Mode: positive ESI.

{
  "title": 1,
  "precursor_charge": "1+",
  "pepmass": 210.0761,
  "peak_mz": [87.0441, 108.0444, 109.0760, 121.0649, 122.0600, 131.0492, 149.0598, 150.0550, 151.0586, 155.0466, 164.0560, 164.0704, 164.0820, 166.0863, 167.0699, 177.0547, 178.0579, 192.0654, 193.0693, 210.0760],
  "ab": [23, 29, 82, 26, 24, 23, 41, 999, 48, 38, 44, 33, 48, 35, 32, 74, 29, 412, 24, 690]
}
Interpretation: Likely formula C10H11NO4 ([M+H]+, ion C10H12NO4+). Retention 0.4 min.
Peak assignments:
- 210.0760 precursor
- 192.0654 C10H10NO3+ (loss of H2O)
- 150.0550 C8H8NO2+ (loss of C2H4O2)
- 149.0598 C9H9O2+ (loss of CH3NO2)

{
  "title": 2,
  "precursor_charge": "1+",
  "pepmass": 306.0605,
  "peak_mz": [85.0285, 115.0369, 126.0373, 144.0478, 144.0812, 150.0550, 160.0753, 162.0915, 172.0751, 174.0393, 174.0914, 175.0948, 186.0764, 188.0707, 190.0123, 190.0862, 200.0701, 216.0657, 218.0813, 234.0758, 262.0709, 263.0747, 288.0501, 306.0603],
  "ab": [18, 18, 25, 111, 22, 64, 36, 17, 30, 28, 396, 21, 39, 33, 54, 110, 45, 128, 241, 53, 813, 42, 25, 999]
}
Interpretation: C14H12NO7+ fits the precursor and fragments; [M+H]+ of C14H11NO7. Structure not assigned. Retention 0.4 min.
Peak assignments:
- 306.0603 precursor
- 262.0709 C13H12NO5+ (loss of CO2)
- 234.0758 C12H12NO4+ (loss of C2O3)
- 218.0813 C12H12NO3+ (loss of C2O4)
- 216.0657 C12H10NO3+ (loss of C2H2O4)
- 200.0701 C12H10NO2+
- 190.0862 C11H12NO2+
- 188.0707 C11H10NO2+
- 174.0914 C11H12NO+
- 160.0753 C10H10NO+
- 150.0550 C8H8NO2+

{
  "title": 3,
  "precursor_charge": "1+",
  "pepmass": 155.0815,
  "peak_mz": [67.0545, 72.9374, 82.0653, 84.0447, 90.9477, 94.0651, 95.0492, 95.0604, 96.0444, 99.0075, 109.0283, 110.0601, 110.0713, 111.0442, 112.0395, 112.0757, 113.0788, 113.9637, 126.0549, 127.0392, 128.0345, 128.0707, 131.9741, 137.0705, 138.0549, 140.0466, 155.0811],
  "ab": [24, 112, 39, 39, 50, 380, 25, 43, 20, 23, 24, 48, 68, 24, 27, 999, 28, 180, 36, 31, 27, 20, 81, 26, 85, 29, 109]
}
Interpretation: Composition C7H11N2O2+; not identified further. Retention 0.4 min.
Peak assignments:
- 155.0811 precursor
- 138.0549 C7H8NO2+ (loss of NH3)
- 112.0757 C6H10NO+ (loss of HNCO)
- 110.0601 C6H8NO+ (loss of CH3NO)
- 95.0604 C5H7N2+ (loss of C2H4O2)
- 94.0651 C6H8N+ (loss of CH3NO2)

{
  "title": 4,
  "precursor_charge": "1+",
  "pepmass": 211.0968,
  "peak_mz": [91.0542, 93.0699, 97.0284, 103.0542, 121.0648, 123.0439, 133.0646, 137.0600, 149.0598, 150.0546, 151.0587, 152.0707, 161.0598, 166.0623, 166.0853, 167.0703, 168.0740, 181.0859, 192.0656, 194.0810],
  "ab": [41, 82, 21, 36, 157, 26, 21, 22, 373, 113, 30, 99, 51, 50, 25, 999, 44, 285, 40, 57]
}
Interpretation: Composition C11H15O4+; not identified further. Retention 0.5 min.
Peak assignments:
- 181.0859 C10H13O3+ (loss of CH2O)
- 167.0703 C9H11O3+ (loss of C2H4O)
- 161.0598 C10H9O2+ (loss of CH6O2)
- 149.0598 C9H9O2+ (loss of C2H6O2)
- 121.0648 C8H9O+ (loss of C3H6O3)
- 93.0699 C7H9+
- 91.0542 C7H7+

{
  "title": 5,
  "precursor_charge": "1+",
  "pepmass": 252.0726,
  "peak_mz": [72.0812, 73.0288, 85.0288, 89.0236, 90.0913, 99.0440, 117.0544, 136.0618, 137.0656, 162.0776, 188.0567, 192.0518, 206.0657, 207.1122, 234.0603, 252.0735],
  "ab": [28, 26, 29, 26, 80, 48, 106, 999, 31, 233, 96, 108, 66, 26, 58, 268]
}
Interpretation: Likely formula C9H9N5O4 ([M+H]+, ion C9H10N5O4+). Retention 0.5 min.
Chance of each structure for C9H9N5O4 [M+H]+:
- 2-(6-aminopurin-9-yl)butanedioic acid, Nc1ncnc2c1ncn2C(CC(=O)O)C(=O)O (43%)
- 2-(9H-purin-6-ylamino)butanedioic acid, O=C(O)CC(Nc1ncnc2[nH]cnc12)C(=O)O (33%)
- not listed (24%)
Peak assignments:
- 252.0735 precursor
- 192.0518 C7H6N5O2+ (loss of C2H4O2)
- 188.0567 C8H6N5O+ (loss of CH2O2 + H2O)
- 162.0776 C7H8N5+ (loss of C2H2O4)
- 136.0618 C5H6N5+
- 99.0440 C5H7O2+

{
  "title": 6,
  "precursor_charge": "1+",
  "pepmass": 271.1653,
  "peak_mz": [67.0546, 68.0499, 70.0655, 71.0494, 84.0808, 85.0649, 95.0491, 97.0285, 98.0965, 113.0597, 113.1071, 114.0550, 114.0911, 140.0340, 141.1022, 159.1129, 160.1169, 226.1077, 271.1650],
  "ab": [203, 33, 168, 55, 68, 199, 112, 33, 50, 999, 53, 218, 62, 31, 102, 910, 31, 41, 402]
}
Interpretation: Composition C13H23N2O4+; not identified further. Retention 0.5 min.
Peak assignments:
- 271.1650 precursor
- 226.1077 C11H16NO4+ (loss of C2H7N)
- 159.1129 C7H15N2O2+
- 141.1022 C7H13N2O+
- 114.0911 C6H12NO+
- 114.0550 C5H8NO2+
- 113.1071 C6H13N2+
- 113.0597 C6H9O2+
- 98.0965 C6H12N+
- 95.0491 C6H7O+
- 85.0649 C5H9O+
- 84.0808 C5H10N+
- 71.0494 C4H7O+
- 70.0655 C4H8N+
- 67.0546 C5H7+

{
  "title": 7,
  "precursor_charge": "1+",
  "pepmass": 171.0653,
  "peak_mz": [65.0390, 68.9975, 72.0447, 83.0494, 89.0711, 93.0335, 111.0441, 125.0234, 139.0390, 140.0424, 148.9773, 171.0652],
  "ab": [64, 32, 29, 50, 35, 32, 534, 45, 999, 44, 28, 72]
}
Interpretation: Likely formula C8H10O4 ([M+H]+, ion C8H11O4+). Retention 0.5 min.
Peak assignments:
- 171.0652 precursor
- 139.0390 C7H7O3+ (loss of CH4O)
- 125.0234 C6H5O3+ (loss of C2H6O)
- 111.0441 C6H7O2+ (loss of C2H4O2)
- 83.0494 C5H7O+ (loss of C3H4O3)
- 65.0390 C5H5+

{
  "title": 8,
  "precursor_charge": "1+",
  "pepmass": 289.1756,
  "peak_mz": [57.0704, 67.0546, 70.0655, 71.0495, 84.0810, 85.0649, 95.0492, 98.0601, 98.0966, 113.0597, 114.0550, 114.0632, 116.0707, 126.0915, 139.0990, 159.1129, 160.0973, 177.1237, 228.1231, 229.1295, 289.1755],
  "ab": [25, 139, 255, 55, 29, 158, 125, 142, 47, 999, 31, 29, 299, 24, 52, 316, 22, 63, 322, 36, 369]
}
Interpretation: Composition C13H25N2O5+; not identified further. Likely class: Carboxylic acids and derivatives. Retention 0.6 min.
Chance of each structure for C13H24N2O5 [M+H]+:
- CC(=CC(=O)NCCCC(C(=O)O)[N+](C)(C)[O-])CCO (in silico) (11%)
- CC(=CC(=O)N(O)CCCC(C(=O)O)N(C)C)CCO (in silico) (4%)
- not listed (85%)
Peak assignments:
- 289.1755 precursor
- 228.1231 C11H18NO4+ (loss of C2H7NO)
- 177.1237 C7H17N2O3+
- 159.1129 C7H15N2O2+
- 116.0707 C5H10NO2+
- 113.0597 C6H9O2+
- 98.0966 C6H12N+
- 98.0601 C5H8NO+
- 95.0492 C6H7O+
- 85.0649 C5H9O+
- 71.0495 C4H7O+
- 70.0655 C4H8N+
- 67.0546 C5H7+

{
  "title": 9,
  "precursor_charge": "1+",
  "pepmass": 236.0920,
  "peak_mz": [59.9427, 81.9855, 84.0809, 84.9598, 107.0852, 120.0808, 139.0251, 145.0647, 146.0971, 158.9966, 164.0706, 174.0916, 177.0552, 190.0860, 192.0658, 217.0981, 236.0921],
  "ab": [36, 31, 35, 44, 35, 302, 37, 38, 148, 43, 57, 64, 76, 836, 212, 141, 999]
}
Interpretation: Ion formula probably C12H14NO4+. Retention 0.6 min.
Peak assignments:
- 236.0921 precursor
- 192.0658 C10H10NO3+ (loss of C2H4O)
- 190.0860 C11H12NO2+ (loss of CH2O2)
- 177.0552 C10H9O3+ (loss of C2H5NO)
- 174.0916 C11H12NO+ (loss of CH2O3)
- 164.0706 C9H10NO2+ (loss of C3H4O2)
- 146.0971 C10H12N+ (loss of C2H2O4)
- 145.0647 C10H9O+ (loss of C2H5NO3)
- 120.0808 C8H10N+
- 107.0852 C8H11+
- 84.0809 C5H10N+

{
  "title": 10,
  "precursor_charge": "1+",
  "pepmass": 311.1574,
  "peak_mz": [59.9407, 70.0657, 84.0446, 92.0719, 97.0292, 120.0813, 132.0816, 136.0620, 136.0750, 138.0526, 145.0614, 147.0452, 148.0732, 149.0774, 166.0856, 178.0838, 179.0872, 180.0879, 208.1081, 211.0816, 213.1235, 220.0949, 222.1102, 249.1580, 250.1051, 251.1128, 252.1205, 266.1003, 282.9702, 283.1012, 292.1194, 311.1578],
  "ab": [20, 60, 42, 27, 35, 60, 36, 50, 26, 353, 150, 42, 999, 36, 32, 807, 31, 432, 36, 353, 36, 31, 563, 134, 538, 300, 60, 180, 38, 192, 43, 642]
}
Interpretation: Composition C13H24N2NaO5+; not identified further. Likely class: Carboxylic acids and derivatives. Another ion of the same compound would help confirm this. Retention 0.6 min.
Peak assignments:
- 311.1578 precursor
- 266.1003 C11H17NNaO5+ (loss of C2H7N)
- 252.1205 C11H19NNaO4+ (loss of C2H5NO)
- 250.1051 C11H17NNaO4+ (loss of C2H7NO)
- 249.1580 C12H22N2NaO2+ (loss of CH2O3)
- 222.1102 C10H17NNaO3+ (loss of C3H7NO2)
- 178.0838 C8H13NNaO2+
- 148.0732 C7H11NNaO+
- 138.0526 C5H9NNaO2+
- 120.0813 C8H10N+
- 84.0446 C4H6NO+
- 70.0657 C4H8N+

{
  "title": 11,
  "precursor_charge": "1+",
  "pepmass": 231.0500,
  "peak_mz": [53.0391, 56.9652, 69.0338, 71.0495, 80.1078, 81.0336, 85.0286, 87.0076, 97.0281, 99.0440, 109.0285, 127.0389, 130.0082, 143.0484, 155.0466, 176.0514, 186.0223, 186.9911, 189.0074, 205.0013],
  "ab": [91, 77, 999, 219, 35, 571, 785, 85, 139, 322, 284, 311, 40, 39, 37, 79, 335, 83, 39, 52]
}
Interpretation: Composition C9H11O7+; not identified further. Retention 0.6 min.
Chance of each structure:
- O=C(O)CC(=O)OCC1OC(O)C(O)C(O)C1O as [M+H-2H2O]+ (44%)
- O=C1CC(=O)OC2C(O)C(O)OC(CO1)C2O as [M+H-H2O]+ (5%)
- not listed (51%)
Peak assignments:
- 127.0389 C6H7O3+
- 109.0285 C6H5O2+
- 99.0440 C5H7O2+
- 97.0281 C5H5O2+
- 87.0076 C3H3O3+
- 85.0286 C4H5O2+
- 81.0336 C5H5O+
- 71.0495 C4H7O+
- 69.0338 C4H5O+
- 53.0391 C4H5+

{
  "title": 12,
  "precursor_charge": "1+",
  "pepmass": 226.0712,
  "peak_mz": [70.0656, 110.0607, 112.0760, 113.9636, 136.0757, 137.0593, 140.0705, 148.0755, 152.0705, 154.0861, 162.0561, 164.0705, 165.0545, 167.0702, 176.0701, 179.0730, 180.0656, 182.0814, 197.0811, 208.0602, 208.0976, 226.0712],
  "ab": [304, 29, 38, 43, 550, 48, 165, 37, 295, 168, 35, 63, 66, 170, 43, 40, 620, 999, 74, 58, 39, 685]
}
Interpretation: Likely formula C10H11NO5 ([M+H]+, ion C10H12NO5+). Retention 0.7 min.
Peak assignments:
- 226.0712 precursor
- 208.0602 C10H10NO4+ (loss of H2O)
- 182.0814 C9H12NO3+ (loss of CO2)
- 180.0656 C9H10NO3+ (loss of CH2O2)
- 167.0702 C9H11O3+ (loss of CHNO2)
- 165.0545 C9H9O3+ (loss of CH3NO2)
- 164.0705 C9H10NO2+ (loss of CH2O3)
- 154.0861 C8H12NO2+ (loss of C2O3)
- 152.0705 C8H10NO2+ (loss of C2H2O3)
- 140.0705 C7H10NO2+ (loss of C3H2O3)
- 137.0593 C8H9O2+ (loss of C2H3NO3)
- 136.0757 C8H10NO+ (loss of C2H2O4)
- 70.0656 C4H8N+

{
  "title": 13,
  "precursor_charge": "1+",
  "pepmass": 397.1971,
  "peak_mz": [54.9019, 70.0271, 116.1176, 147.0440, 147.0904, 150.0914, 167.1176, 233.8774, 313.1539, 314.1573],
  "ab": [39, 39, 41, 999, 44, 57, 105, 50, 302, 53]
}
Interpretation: Likely formula C19H28N2O7 ([M+H]+, ion C19H29N2O7+). Likely class: Cinnamic acids and derivatives. Retention 1.1 min.
Chance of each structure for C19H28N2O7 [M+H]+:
- O=C(C=Cc1ccc(O)cc1)NCCCCNCC(=O)C(O)C(O)C(O)CO (in silico) (22%)
- not listed (78%)
Peak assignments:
- 313.1539 C18H21N2O3+ (loss of CH8O4)
- 167.1176 C9H15N2O+
- 150.0914 C9H12NO+
- 147.0440 C9H7O2+

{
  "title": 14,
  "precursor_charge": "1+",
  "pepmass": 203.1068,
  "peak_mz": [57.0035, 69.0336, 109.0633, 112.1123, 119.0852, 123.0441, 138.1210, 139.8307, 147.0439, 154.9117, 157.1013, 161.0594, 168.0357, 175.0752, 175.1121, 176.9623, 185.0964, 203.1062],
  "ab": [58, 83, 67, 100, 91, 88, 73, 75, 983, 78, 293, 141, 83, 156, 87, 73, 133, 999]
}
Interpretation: Composition C13H15O2+; not identified further. Retention 1.2 min.
Peak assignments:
- 203.1062 precursor
- 185.0964 C13H13O+ (loss of H2O)
- 175.1121 C12H15O+ (loss of CO)
- 175.0752 C11H11O2+ (loss of C2H4)
- 161.0594 C10H9O2+ (loss of C3H6)
- 157.1013 C12H13+ (loss of CH2O2)
- 147.0439 C9H7O2+ (loss of C4H8)
- 123.0441 C7H7O2+ (loss of C6H8)
- 119.0852 C9H11+ (loss of C4H4O2)
- 69.0336 C4H5O+

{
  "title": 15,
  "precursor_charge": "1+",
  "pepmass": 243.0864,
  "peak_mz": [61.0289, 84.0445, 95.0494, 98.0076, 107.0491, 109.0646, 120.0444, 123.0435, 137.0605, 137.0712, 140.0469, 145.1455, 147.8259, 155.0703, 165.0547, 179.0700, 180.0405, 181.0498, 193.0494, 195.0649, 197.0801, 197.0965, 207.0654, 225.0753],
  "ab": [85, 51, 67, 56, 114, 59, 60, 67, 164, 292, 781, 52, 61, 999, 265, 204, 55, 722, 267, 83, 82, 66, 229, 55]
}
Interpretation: Likely formula C11H14O6 ([M+H]+, ion C11H15O6+). Likely class: Organooxygen compounds. Retention 1.2 min.
Chance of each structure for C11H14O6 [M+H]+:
- 2,3-dihydroxy-1-(4-hydroxy-3,5-dimethoxyphenyl)propan-1-one, COc1cc(C(=O)C(O)CO)cc(OC)c1O (48%)
- methyl 2-hydroxy-2-(4-hydroxy-3,5-dimethoxyphenyl)acetate, COC(=O)C(O)c1cc(OC)c(O)c(OC)c1 (4%)
- not listed (48%)
Peak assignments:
- 225.0753 C11H13O5+ (loss of H2O)
- 207.0654 C11H11O4+ (loss of 2 H2O)
- 197.0801 C10H13O4+ (loss of CH2O2)
- 195.0649 C10H11O4+ (loss of CH4O2)
- 193.0494 C10H9O4+ (loss of CH6O2)
- 181.0498 C9H9O4+ (loss of C2H6O2)
- 179.0700 C10H11O3+ (loss of CH2O2 + H2O)
- 165.0547 C9H9O3+ (loss of C2H6O3)
- 155.0703 C8H11O3+ (loss of C3H4O3)
- 140.0469 C7H8O3+•
- 137.0605 C8H9O2+
- 123.0435 C7H7O2+
- 109.0646 C7H9O+
- 107.0491 C7H7O+
- 95.0494 C6H7O+
- 61.0289 C2H5O2+

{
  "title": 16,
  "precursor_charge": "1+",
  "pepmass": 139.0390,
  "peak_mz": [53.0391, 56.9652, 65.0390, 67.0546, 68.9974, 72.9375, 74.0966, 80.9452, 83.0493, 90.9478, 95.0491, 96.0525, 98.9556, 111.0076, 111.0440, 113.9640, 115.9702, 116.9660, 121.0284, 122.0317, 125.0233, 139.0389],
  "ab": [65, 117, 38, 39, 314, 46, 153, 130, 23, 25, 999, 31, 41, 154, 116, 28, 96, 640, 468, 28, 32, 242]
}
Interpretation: Likely formula C7H6O3 ([M+H]+, ion C7H7O3+). Likely class: Benzene and substituted derivatives. Retention 1.2 min.
Chance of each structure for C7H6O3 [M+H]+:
- 4-Hydroxybenzoic acid, O=C(O)c1ccc(O)cc1 (27%)
- 3-oxocyclohexa-1,4-diene-1-carboxylic acid, O=C1C=CCC(C(=O)O)=C1 (20%)
- not listed (53%)
Peak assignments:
- 139.0389 precursor
- 121.0284 C7H5O2+ (loss of H2O)
- 111.0440 C6H7O2+ (loss of CO)
- 111.0076 C5H3O3+ (loss of C2H4)
- 95.0491 C6H7O+ (loss of CO2)
- 68.9974 C3HO2+ (loss of C4H6O)
- 53.0391 C4H5+ (loss of C3H2O3)

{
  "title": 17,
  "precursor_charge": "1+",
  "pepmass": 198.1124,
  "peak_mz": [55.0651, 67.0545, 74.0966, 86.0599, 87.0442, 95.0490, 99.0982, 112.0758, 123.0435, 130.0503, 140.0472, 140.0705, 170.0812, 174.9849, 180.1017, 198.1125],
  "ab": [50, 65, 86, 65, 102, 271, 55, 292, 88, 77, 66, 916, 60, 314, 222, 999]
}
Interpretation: Composition C10H16NO3+; not identified further. Retention 1.4 min.
Peak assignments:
- 198.1125 precursor
- 180.1017 C10H14NO2+ (loss of H2O)
- 170.0812 C8H12NO3+ (loss of C2H4)
- 140.0705 C7H10NO2+ (loss of C3H6O)
- 130.0503 C5H8NO3+ (loss of C5H8)
- 123.0435 C7H7O2+ (loss of C3H9NO)
- 112.0758 C6H10NO+ (loss of C4H6O2)
- 95.0490 C6H7O+
- 87.0442 C4H7O2+
- 86.0599 C4H8NO+
- 74.0966 C4H12N+
- 67.0545 C5H7+

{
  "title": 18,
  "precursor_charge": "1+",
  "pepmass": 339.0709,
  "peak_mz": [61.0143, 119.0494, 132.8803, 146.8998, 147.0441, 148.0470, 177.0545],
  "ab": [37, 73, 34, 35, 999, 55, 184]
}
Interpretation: Likely formula C15H14O9 ([M+H]+, ion C15H15O9+). Retention 1.5 min.
Chance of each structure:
- 2-O-acetyl-trans-coutaric acid, CC(=O)OC(C(=O)O)C(OC(=O)C=Cc1ccc(O)cc1)C(=O)O as [M+H]+ (8%)
- Coumaroyl + C6H9O8, O=C(C=Cc1ccc(O)cc1)OC(C(=O)O)C(O)C(O)C(O)C(=O)O as [M+H-H2O]+ (4%)
- not listed (88%)
Peak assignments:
- 177.0545 C10H9O3+
- 147.0441 C9H7O2+
- 119.0494 C8H7O+

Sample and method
Source given for the study: C57BL/6N
Mass spectrometer: Q Exactive
Method: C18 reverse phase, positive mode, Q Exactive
Time: necropsy
Extract: methanol-water (1:1)
Latitude and longitude as deposited: 42.06 N, 87.67 W
Material: rodent bedding
Study: ONR Primary - Stool
Repository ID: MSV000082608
